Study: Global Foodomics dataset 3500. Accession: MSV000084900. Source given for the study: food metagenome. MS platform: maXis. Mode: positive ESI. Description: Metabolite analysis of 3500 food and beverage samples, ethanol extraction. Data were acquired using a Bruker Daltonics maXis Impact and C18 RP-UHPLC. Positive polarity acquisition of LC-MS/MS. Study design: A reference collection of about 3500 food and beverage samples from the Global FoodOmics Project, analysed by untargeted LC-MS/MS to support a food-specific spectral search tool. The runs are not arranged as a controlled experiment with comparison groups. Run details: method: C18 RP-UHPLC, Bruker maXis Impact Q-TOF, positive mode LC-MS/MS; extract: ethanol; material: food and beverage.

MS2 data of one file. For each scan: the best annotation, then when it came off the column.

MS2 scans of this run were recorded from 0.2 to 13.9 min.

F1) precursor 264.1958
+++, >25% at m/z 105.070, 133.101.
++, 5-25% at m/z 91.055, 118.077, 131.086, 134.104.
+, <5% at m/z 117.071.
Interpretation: Composition C16H26NO2+; not identified further. (p = 1.00). tR 4.6 min.
Assigned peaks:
91.055: C7H7+
105.070: C8H9+
118.077: C9H10+•
131.086: C10H11+
133.101: C10H13+

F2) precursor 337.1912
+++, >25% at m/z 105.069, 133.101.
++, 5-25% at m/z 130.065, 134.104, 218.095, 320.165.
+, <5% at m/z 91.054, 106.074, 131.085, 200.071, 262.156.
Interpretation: C21H24N2O2, [M+H]+: c1[nH]c2ccccc2c1CC(NCc1ccc(C(C)C)cc1)C(=O)O or an isomer (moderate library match). tR 5.1 min.
Assigned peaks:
91.054: C7H7+
105.069: C8H9+
130.065: C9H8N+
131.085: C10H11+
133.101: C10H13+
200.071: C12H10NO2+
320.165: C21H22NO2+ (NH3 lost)

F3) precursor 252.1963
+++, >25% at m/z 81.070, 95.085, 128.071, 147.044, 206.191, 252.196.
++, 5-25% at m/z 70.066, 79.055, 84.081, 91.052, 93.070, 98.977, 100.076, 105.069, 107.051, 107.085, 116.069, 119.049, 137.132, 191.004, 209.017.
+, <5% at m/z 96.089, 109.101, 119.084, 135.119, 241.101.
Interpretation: Composition C15H26NO2+; not identified further. (p = 1.00). tR 4.5 min.
Assigned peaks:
70.066: C4H8N+
79.055: C6H7+
81.070: C6H9+
84.081: C5H10N+
93.070: C7H9+
95.085: C7H11+
100.076: C5H10NO+
105.069: C8H9+
107.085: C8H11+
109.101: C8H13+
119.049: C8H7O+
128.071: C6H10NO2+
137.132: C10H17+
206.191: C14H24N+ (CH2O2 lost)
252.196: C15H26NO2+ precursor

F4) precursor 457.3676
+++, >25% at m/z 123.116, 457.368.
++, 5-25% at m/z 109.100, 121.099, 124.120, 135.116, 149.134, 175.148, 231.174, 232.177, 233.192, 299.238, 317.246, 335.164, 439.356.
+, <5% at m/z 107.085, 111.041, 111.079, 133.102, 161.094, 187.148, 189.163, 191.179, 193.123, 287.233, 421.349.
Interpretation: Composition C30H49O3+; not identified further. Likely class: Prenol lipids. (p = 1.00). tR 8.2 min.
Assigned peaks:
107.085: C8H11+
109.100: C8H13+
123.116: C9H15+
133.102: C10H13+
135.116: C10H15+
175.148: C13H19+
187.148: C14H19+
189.163: C14H21+
191.179: C14H23+
193.123: C12H17O2+
231.174: C16H23O+
299.238: C21H31O+
439.356: C30H47O2+ (H2O lost)
457.368: C30H49O3+ precursor
Structure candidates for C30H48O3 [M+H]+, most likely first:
Beta-Boswellic acid, CC1CCC2(C)CCC3(C)C(=CCC4C5(C)CCC(O)C(C)(C(=O)O)C5CCC43C)C2C1C 11%
28-oxoallobetulin, CC1(C)CCC23CCC4(C)C(CCC5C6(C)CCC(O)C(C)(C)C6CCC54C)C2C1OC3=O 7%
CC1(C)CC2C(=O)OC1C1C2CCC2(C)C1CCC1C3(C)CCC(O)C(C)(C)C3CCC12C 6%
none of these 76%

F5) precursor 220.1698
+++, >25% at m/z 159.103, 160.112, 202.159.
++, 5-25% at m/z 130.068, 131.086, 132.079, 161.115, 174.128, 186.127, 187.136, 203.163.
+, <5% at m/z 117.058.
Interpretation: C14H22NO+; most likely C14H21NO as [M+H]+. No structure assigned. (p = 0.99). tR 4.3 min.
Assigned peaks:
131.086: C10H11+ (C4H11NO lost)
159.103: C11H13N+•
160.112: C11H14N+ (C3H8O lost)
174.128: C12H16N+ (C2H6O lost)
186.127: C13H16N+ (CH6O lost)
187.136: C13H17N+•
202.159: C14H20N+ (H2O lost)

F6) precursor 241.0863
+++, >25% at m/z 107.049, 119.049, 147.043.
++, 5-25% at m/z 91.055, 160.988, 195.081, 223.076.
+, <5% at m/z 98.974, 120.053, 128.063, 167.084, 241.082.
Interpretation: Composition C15H13O3+; not identified further. (p = 1.00). tR 4.5 min.
Assigned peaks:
91.055: C7H7+
107.049: C7H7O+
119.049: C8H7O+
195.081: C14H11O+ (CH2O2 lost)
223.076: C15H11O2+ (H2O lost)
Structure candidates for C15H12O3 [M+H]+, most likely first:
3-(4-hydroxyphenyl)-2,3-dihydrochromen-4-one, O=C1c2ccccc2OCC1c1ccc(O)cc1 17%
3-(4-hydroxyphenyl)-3,4-dihydrochromen-2-one, O=C1Oc2ccccc2CC1c1ccc(O)cc1 3%
none of these 80%

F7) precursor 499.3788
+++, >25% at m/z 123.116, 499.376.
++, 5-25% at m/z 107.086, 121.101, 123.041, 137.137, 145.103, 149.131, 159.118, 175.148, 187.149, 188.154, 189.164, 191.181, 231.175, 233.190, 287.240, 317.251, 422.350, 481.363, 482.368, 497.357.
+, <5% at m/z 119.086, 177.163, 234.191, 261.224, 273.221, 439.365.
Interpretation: Composition C32H51O4+; not identified further. Likely class: Prenol lipids. (p = 0.99). tR 9.1 min.
Assigned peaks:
107.086: C8H11+
119.086: C9H11+
121.101: C9H13+
123.116: C9H15+
175.148: C13H19+
177.163: C13H21+
187.149: C14H19+
189.164: C14H21+
231.175: C16H23O+
233.190: C16H25O+
273.221: C19H29O+
499.376: C32H51O4+ precursor

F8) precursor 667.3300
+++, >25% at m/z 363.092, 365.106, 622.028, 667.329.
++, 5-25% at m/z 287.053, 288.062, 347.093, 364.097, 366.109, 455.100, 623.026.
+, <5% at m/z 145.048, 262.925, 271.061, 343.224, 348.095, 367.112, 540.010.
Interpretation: C32H52NaO13+; most likely C32H52O13 as [M+Na]+. No structure assigned. (p = 0.93). tR 5.6 min.
Assigned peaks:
287.053: C13H12NaO6+
343.224: C20H32NaO3+
347.093: C21H15O5+
363.092: C14H19O11+
365.106: C12H22NaO11+
667.329: C32H52NaO13+ precursor

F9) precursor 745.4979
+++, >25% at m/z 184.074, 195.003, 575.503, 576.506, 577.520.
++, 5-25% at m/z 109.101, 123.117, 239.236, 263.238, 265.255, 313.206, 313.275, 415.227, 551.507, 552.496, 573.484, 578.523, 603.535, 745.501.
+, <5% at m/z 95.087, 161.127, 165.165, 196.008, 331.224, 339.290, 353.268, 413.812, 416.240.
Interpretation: Tentative composition C38H75NaO10P+. tR 8.5 min.
Assigned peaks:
109.101: C8H13+
123.117: C9H15+
184.074: C9H12O4+•
195.003: C3H9NaO6P+
239.236: C16H31O+
313.275: C19H37O3+
339.290: C21H39O3+
573.484: C35H66NaO4+
577.520: C37H69O4+
603.535: C37H72NaO4+
745.501: C38H75NaO10P+ precursor

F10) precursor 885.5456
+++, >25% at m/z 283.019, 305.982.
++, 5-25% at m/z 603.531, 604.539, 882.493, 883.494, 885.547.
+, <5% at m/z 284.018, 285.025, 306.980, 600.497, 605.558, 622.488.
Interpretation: C45H83NaO13P+; most likely C45H83O13P as [M+Na]+. No structure assigned. Likely class: Glycerophospholipids. (p = 0.94). tR 10.0 min.
Assigned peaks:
283.019: C6H13NaO9P+
603.531: C37H72NaO4+
885.547: C45H83NaO13P+ precursor

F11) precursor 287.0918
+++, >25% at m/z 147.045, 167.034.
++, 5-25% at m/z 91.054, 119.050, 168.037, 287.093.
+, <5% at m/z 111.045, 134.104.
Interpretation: [M+H]+ of Sakuranetin (C16H14O5); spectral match. c1(O)ccc(C2CC(=O)c3c(O)cc(OC)cc3O2)cc1. Class: Flavonoids. tR 5.8 min.
Assigned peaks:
91.054: C7H7+ benzyl/tropylium
111.045: C6H7O2+
119.050: C8H7O+
147.045: C9H7O2+
167.034: C8H7O4+
287.093: C16H15O5+ precursor

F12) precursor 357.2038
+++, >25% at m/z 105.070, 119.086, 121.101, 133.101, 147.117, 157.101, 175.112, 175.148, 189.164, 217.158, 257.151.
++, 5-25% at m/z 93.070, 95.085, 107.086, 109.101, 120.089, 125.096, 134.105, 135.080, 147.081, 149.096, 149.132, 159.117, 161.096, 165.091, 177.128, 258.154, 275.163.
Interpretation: C20H30NaO4+; most likely C20H30O4 as [M+Na]+. No structure assigned. (p = 0.90). tR 7.2 min.
Assigned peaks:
93.070: C7H9+
95.085: C7H11+
105.070: C8H9+
107.086: C8H11+
109.101: C8H13+
119.086: C9H11+
121.101: C9H13+
125.096: C8H13O+
133.101: C10H13+
135.080: C9H11O+
147.081: C10H11O+
147.117: C11H15+
149.096: C10H13O+
149.132: C11H17+
157.101: C12H13+
159.117: C12H15+
161.096: C11H13O+
165.091: C10H13O2+
175.112: C12H15O+
175.148: C13H19+
177.128: C12H17O+
189.164: C14H21+
217.158: C15H21O+
257.151: C15H22NaO2+
275.163: C15H24NaO3+ (C5H6O lost)
Structure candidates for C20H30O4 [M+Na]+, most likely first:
Crispanone, CC=C(C)C(=O)OC1C=C(C)CCC2(O)C(C(C)C)CC(=O)C12C 18%
Lapidine, CC=C(C)C(=O)OC1CC(C)=CC(=O)C2(C)CCC(O)(C(C)C)C12 9%
none of these 73%

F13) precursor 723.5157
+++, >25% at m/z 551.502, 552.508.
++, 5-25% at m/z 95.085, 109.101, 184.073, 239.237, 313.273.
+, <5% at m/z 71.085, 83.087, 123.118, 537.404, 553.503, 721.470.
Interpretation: Tentative composition C38H76O10P+. tR 8.8 min.
Assigned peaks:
95.085: C7H11+
109.101: C8H13+
239.237: C16H31O+
313.273: C19H37O3+
551.502: C35H67O4+

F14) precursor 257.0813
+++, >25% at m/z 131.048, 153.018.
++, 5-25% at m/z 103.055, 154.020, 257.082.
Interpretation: [M+H]+, C15H12O4, O=C1CC(c2ccccc2)Oc2cc(O)cc(O)c21, Pinocembrin [level 2]. tR 5.8 min.
Assigned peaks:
103.055: C8H7+
131.048: C9H7O+
153.018: C7H5O4+
257.082: C15H13O4+ precursor
